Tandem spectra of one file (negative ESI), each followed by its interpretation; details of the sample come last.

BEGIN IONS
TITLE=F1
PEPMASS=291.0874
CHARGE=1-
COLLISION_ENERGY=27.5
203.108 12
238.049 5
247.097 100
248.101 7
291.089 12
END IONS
Likely formula C15H16O6 ([M-H]-, ion C15H15O6-). Confidence 0.96.
Assigned peaks: 291.089 C15H15O6- (precursor); 247.097 C14H15O4-; 203.108 C13H15O2-

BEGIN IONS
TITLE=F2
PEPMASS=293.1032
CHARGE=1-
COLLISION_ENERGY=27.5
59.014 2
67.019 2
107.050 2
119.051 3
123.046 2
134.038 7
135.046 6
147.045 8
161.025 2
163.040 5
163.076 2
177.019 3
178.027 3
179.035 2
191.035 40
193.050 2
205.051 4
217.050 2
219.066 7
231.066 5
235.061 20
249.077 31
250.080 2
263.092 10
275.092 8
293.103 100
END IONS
The ion is C15H17O6-. Confidence 1.00.
Assigned peaks: 293.103 C15H17O6- (precursor); 275.092 C15H15O5-; 263.092 C14H15O5-; 249.077 C13H13O5-; 235.061 C12H11O5-; 231.066 C13H11O4-; 219.066 C12H11O4-; 217.050 C12H9O4-; 205.051 C11H9O4-; 193.050 C10H9O4-; 191.035 C10H7O4-; 179.035 C9H7O4-; 177.019 C9H5O4-; 163.076 C10H11O2-; 163.040 C9H7O3-; 161.025 C9H5O3-; 147.045 C9H7O2-; 135.046 C8H7O2-; 134.038 C8H6O2-•; 123.046 C7H7O2-; 119.051 C8H7O-; 107.050 C7H7O-; 67.019 C4H3O-; 59.014 C2H3O2-

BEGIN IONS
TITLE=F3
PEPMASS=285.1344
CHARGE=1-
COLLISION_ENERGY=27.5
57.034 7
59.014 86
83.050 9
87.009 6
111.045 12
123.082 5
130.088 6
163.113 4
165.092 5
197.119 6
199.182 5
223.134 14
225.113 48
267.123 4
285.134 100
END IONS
The ion is C14H21O6-. Confidence 1.00.
Assigned peaks: 285.134 C14H21O6- (precursor); 225.113 C12H17O4-; 223.134 C13H19O3-; 197.119 C11H17O3-; 165.092 C10H13O2-; 163.113 C11H15O-; 123.082 C8H11O-; 111.045 C6H7O2-; 87.009 C3H3O3-; 83.050 C5H7O-; 59.014 C2H3O2-; 57.034 C3H5O-

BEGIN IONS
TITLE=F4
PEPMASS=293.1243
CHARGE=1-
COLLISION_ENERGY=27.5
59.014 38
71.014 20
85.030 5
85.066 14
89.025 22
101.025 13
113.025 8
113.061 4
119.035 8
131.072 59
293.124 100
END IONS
Likely formula C12H22O8 ([M-H]-, ion C12H21O8-). Confidence 0.99.
Assigned peaks: 293.124 C12H21O8- (precursor); 131.072 C6H11O3-; 119.035 C4H7O4-; 113.061 C6H9O2-; 113.025 C5H5O3-; 101.025 C4H5O3-; 89.025 C3H5O3-; 85.066 C5H9O-; 85.030 C4H5O2-; 71.014 C3H3O2-; 59.014 C2H3O2-

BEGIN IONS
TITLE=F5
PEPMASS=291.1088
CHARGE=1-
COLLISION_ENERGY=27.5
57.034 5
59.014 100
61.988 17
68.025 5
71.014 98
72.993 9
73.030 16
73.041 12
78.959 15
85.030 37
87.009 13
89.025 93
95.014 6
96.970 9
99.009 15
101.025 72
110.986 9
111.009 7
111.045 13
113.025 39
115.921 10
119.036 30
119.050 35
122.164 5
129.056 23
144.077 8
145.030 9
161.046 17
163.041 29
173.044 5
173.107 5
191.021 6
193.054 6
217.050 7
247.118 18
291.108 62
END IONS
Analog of 2-methylidene-4-[(2R,3R,4S,5S,6R)-3,4,5-trihydroxy-6-(hydroxymethyl)oxan-2-yl]oxybutanoic acid (C=C(CCOC1OC(CO)C(O)C(O)C1O)C(=O)O); mass difference +14.0157, +CH2. So [M-H]- of C12H20O8. The scaffold is a hypothesis. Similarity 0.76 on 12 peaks.
Assigned peaks: 291.108 C12H19O8- (precursor); 129.056 C6H9O3-; 119.036 C4H7O4-; 113.025 C5H5O3-; 111.045 C6H7O2-; 101.025 C4H5O3-; 99.009 C4H3O3-; 95.014 C5H3O2-; 89.025 C3H5O3-; 87.009 C3H3O3-; 85.030 C4H5O2-; 73.030 C3H5O2-; 72.993 C2HO3-; 71.014 C3H3O2-; 59.014 C2H3O2-; 57.034 C3H5O-

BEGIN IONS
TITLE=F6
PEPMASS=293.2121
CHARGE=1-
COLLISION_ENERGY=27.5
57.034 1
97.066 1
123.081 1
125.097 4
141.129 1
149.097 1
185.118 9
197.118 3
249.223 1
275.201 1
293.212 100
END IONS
Lipid FA 18:3;O (C18H30O3, [M-H]-), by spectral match. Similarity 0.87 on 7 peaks.
Assigned peaks: 293.212 C18H29O3- (precursor); 275.201 C18H27O2-; 249.223 C17H29O-; 197.118 C11H17O3-; 185.118 C10H17O3-; 149.097 C10H13O-; 141.129 C9H17O-; 125.097 C8H13O-

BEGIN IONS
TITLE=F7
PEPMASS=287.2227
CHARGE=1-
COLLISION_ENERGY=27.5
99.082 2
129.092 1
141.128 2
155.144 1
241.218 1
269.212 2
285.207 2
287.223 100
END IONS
The ion is C16H31O4-. Confidence 1.00.
Assigned peaks: 287.223 C16H31O4- (precursor); 269.212 C16H29O3-; 241.218 C15H29O2-; 155.144 C10H19O-; 141.128 C9H17O-; 129.092 C7H13O2-; 99.082 C6H11O-

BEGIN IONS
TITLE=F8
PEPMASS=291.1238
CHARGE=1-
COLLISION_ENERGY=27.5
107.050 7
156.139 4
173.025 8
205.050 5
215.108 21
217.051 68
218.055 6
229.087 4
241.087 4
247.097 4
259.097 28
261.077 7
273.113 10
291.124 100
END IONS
Likely formula C16H20O5 ([M-H]-, ion C16H19O5-). Confidence 0.99.
Assigned peaks: 291.124 C16H19O5- (precursor); 273.113 C16H17O4-; 261.077 C14H13O5-; 259.097 C15H15O4-; 241.087 C15H13O3-; 229.087 C14H13O3-; 217.051 C12H9O4-; 215.108 C14H15O2-; 205.050 C11H9O4-; 107.050 C7H7O-

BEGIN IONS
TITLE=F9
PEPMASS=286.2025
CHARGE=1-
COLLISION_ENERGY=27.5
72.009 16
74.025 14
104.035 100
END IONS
Ion formula probably C15H28NO4-. Confidence 0.74.
Assigned peaks: 104.035 C3H6NO3-; 74.025 C2H4NO2-; 72.009 C2H2NO2-
Chance of each structure for C15H29NO4 [M-H]-: 2-(dodecanoylamino)-3-hydroxypropanoic acid, CCCCCCCCCCCC(=O)NC(CO)C(=O)O 0.49; 3-[hydroxy(10-methylundecanoyl)amino]propanoic acid, CC(C)CCCCCCCCC(=O)N(O)CCC(=O)O 0.03; none of these 0.48

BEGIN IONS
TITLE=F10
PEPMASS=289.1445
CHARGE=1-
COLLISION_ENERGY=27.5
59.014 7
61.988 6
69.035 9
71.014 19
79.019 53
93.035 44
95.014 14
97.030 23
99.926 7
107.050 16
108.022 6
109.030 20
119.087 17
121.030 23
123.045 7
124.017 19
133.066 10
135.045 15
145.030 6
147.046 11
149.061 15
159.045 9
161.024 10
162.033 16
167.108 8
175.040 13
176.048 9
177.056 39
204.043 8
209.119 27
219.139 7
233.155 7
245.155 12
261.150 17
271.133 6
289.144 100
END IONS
The ion is C17H21O4-. Confidence 1.00.
Assigned peaks: 289.144 C17H21O4- (precursor); 261.150 C16H21O3-; 245.155 C16H21O2-; 233.155 C15H21O2-; 219.139 C14H19O2-; 209.119 C12H17O3-; 204.043 C11H8O4-•; 177.056 C10H9O3-; 176.048 C10H8O3-•; 175.040 C10H7O3-; 167.108 C10H15O2-; 162.033 C9H6O3-•; 161.024 C9H5O3-; 159.045 C10H7O2-; 149.061 C9H9O2-; 147.046 C9H7O2-; 145.030 C9H5O2-; 135.045 C8H7O2-; 133.066 C9H9O-; 124.017 C6H4O3-•; 123.045 C7H7O2-; 121.030 C7H5O2-; 119.087 C9H11-; 109.030 C6H5O2-; 108.022 C6H4O2-•; 107.050 C7H7O-; 97.030 C5H5O2-; 95.014 C5H3O2-; 93.035 C6H5O-; 79.019 C5H3O-; 71.014 C3H3O2-; 69.035 C4H5O-; 59.014 C2H3O2-

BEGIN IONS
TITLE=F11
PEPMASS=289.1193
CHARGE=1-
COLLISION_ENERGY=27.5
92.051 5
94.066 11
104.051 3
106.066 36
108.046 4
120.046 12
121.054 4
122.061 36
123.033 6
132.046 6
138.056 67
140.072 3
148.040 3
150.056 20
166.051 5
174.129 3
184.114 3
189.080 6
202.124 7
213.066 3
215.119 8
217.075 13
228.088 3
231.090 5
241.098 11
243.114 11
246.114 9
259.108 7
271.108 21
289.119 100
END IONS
The ion is C15H17N2O4-. Confidence 1.00.
Assigned peaks: 289.119 C15H17N2O4- (precursor); 271.108 C15H15N2O3-; 259.108 C14H15N2O3-; 246.114 C14H16NO3-; 243.114 C14H15N2O2-; 241.098 C14H13N2O2-; 217.075 C12H11NO3-•; 215.119 C13H15N2O-; 213.066 C12H9N2O2-; 202.124 C13H16NO-; 184.114 C13H14N-; 174.129 C12H16N-; 166.051 C8H8NO3-; 150.056 C8H8NO2-; 148.040 C8H6NO2-; 140.072 C7H10NO2-; 138.056 C7H8NO2-; 132.046 C8H6NO-; 122.061 C7H8NO-; 120.046 C7H6NO-; 108.046 C6H6NO-; 106.066 C7H8N-; 104.051 C7H6N-; 94.066 C6H8N-; 92.051 C6H6N-

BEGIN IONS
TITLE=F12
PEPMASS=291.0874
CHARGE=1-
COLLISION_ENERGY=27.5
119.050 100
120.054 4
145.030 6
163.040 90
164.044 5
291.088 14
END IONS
Likely formula C15H16O6 ([M-H]-, ion C15H15O6-). Confidence 0.76.
Assigned peaks: 291.088 C15H15O6- (precursor); 163.040 C9H7O3-; 145.030 C9H5O2-; 119.050 C8H7O-
Chance of each structure for C15H16O6 [M-H]-: O=C(C=Cc1ccc(O)cc1)OC1C(O)C=CC(O)C1O (in silico) 0.06; O=C(C=Cc1ccc(O)cc1)OC1C=CC(O)C(O)C1O (in silico) 0.04; none of these 0.90

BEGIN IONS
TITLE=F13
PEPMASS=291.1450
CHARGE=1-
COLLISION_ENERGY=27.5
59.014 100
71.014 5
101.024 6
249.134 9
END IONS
The ion is C13H23O7-. Confidence 1.00.
Assigned peaks: 249.134 C11H21O6-; 101.024 C4H5O3-; 71.014 C3H3O2-; 59.014 C2H3O2-

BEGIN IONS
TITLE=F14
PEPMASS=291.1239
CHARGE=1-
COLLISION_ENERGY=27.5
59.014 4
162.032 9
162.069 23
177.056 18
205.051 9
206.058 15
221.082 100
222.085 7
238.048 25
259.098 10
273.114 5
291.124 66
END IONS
Likely formula C16H20O5 ([M-H]-, ion C16H19O5-). Confidence 0.99.
Assigned peaks: 291.124 C16H19O5- (precursor); 273.114 C16H17O4-; 259.098 C15H15O4-; 221.082 C12H13O4-; 206.058 C11H10O4-•; 205.051 C11H9O4-; 177.056 C10H9O3-; 162.069 C10H10O2-•; 59.014 C2H3O2-
Chance of each structure for C16H20O5 [M-H]-: C=C(C)C(O)Cc1c(OC)cc2c(c1O)C(=O)OC(C)C2 0.41; Coriandrone B, COc1cc2c(c3c1CC(O)C(C)(C)O3)C(=O)OC(C)C2 0.07; C=C(C)C(O)Cc1cc(C=CC(=O)OC)cc(OC)c1O (in silico) 0.04; C=C(C)C(O)Cc1cc(C=CC(=O)O)cc(OC)c1OC (in silico) 0.03; none of these 0.45

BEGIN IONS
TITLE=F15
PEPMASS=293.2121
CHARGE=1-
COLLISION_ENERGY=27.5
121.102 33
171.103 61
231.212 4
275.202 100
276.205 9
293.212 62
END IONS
FA 18:3;O, C18H30O3, [M-H]- (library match). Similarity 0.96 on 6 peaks.
Assigned peaks: 293.212 C18H29O3- (precursor); 275.202 C18H27O2-; 231.212 C17H27-; 171.103 C9H15O3-; 121.102 C9H13-

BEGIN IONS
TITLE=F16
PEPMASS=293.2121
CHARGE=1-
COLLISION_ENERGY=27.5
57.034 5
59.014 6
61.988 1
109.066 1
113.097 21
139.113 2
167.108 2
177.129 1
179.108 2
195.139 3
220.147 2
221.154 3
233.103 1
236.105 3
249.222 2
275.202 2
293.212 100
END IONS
[M-H]- of C18H30O3. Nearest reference: FA 18:3;O; the fit is partial. The places of the oxygens and of any double bond are not determined. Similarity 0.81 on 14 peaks.
Assigned peaks: 293.212 C18H29O3- (precursor); 275.202 C18H27O2-; 249.222 C17H29O-; 221.154 C14H21O2-; 195.139 C12H19O2-; 179.108 C11H15O2-; 177.129 C12H17O-; 167.108 C10H15O2-; 139.113 C9H15O-; 113.097 C7H13O-; 109.066 C7H9O-

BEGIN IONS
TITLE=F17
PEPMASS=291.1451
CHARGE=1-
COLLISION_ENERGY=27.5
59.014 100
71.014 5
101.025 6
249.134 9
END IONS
Likely formula C13H24O7 ([M-H]-, ion C13H23O7-). Confidence 0.99.
Assigned peaks: 249.134 C11H21O6-; 101.025 C4H5O3-; 71.014 C3H3O2-; 59.014 C2H3O2-

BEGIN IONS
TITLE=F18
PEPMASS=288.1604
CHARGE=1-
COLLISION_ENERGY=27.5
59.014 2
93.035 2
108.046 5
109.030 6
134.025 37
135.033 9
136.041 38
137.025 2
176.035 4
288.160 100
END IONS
Likely formula C17H23NO3 ([M-H]-, ion C17H22NO3-). Confidence 0.97.
Assigned peaks: 288.160 C17H22NO3- (precursor); 176.035 C9H6NO3-; 137.025 C7H5O3-; 136.041 C7H6NO2-; 135.033 C7H5NO2-•; 134.025 C7H4NO2-; 109.030 C6H5O2-; 108.046 C6H6NO-; 93.035 C6H5O-; 59.014 C2H3O2-

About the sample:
Study organism: Coriandrum sativum
Acquired on: Q Exactive
Dataset: Reference metabolome of Coriandrum sativum, several tissues, redundant spectra removed
